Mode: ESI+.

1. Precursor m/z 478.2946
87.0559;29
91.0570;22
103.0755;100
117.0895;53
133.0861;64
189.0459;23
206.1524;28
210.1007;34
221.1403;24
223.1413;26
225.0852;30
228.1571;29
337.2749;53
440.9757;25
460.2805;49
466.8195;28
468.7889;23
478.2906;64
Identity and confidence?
Lipid: LPE 18:2 (C23H44NO7P, [M+H]+). The chain is known only by its carbons and double bonds. Retention time: 339 s.
Peak assignments: 103.0755: C5H11O2+ | 117.0895: C6H13O2+ | 133.0861: C6H13O3+ | 206.1524: C13H20NO+ | 228.1571: C12H22NO3+ | 337.2749: C21H37O3+ | 460.2805: C23H43NO6P+ (loss of H2O) | 478.2906: C23H45NO7P+ precursor

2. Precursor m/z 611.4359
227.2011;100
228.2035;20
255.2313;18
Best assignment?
The ion is C31H63O11+. Another ion of the same compound would help confirm this. Retention time: 405 s.
Peak assignments: 227.2011: C14H27O2+ | 255.2313: C16H31O2+

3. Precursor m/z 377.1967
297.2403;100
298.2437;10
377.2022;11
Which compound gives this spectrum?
C16H34NaO6S+; most likely C16H34O6S as [M+Na]+. No structure assigned. Class: Organic sulfuric acids and derivatives. Retention time: 360 s.
Candidates for C16H34O6S [M+Na]+, with the chance of each: 2-(2-dodecoxyethoxy)ethyl hydrogen sulfate, CCCCCCCCCCCCOCCOCCOS(=O)(=O)O 0.46 | none of these 0.54
Peak assignments: 297.2403: C16H34NaO3+ (loss of SO3)

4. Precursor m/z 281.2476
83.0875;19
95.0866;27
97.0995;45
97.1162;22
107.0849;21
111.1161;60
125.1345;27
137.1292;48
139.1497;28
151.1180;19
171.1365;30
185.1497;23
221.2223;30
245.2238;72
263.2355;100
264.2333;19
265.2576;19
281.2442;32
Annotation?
The ion is C18H33O2+. Retention time: 440 s.
Peak assignments: 83.0875: C6H11+ | 95.0866: C7H11+ | 97.0995: C7H13+ | 107.0849: C8H11+ | 111.1161: C8H15+ | 125.1345: C9H17+ | 139.1497: C10H19+ | 171.1365: C10H19O2+ | 245.2238: C18H29+ (loss of 2 H2O) | 263.2355: C18H31O+ (loss of H2O)

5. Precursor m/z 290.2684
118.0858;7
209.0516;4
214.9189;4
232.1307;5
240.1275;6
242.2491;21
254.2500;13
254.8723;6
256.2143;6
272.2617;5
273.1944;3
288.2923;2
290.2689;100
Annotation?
The ion is C16H36NO3+. Retention time: 284 s.
Peak assignments: 118.0858: C5H12NO2+ | 242.2491: C15H32NO+ (loss of CH4O2) | 254.2500: C16H32NO+ (loss of 2 H2O) | 272.2617: C16H34NO2+ (loss of H2O) | 290.2689: C16H36NO3+ precursor

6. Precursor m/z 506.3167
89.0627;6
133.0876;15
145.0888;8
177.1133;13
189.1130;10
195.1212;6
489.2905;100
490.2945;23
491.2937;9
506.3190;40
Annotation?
C21H48NO12+; most likely C21H44O12 as [M+NH4]+. No structure assigned. Class: Glycerolipids. Retention time: 155 s.
Candidates for C21H44O12 [M+NH4]+, with the chance of each: OCCOCCOCCOCCOCCOCC(O)COCCOCCOCCOCCO (in silico) 0.08 | OCCOCCOCCOCCOCCOCCOCC(O)COCCOCCOCCO (in silico) 0.05 | none of these 0.87
Peak assignments: 133.0876: C6H13O3+ | 177.1133: C8H17O4+ | 189.1130: C9H17O4+ | 195.1212: C8H19O5+ | 489.2905: C21H45O12+ (loss of NH3) | 506.3190: C21H48NO12+ precursor

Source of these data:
Organism: Homo sapiens
Mass spectrometer: maXis
Clinical group: healthy
Extract: ethanol-water 1:1
Material: facial skin swab
Method: C18 reverse phase, ESI positive, maXis
Project: Shiseido skin samples
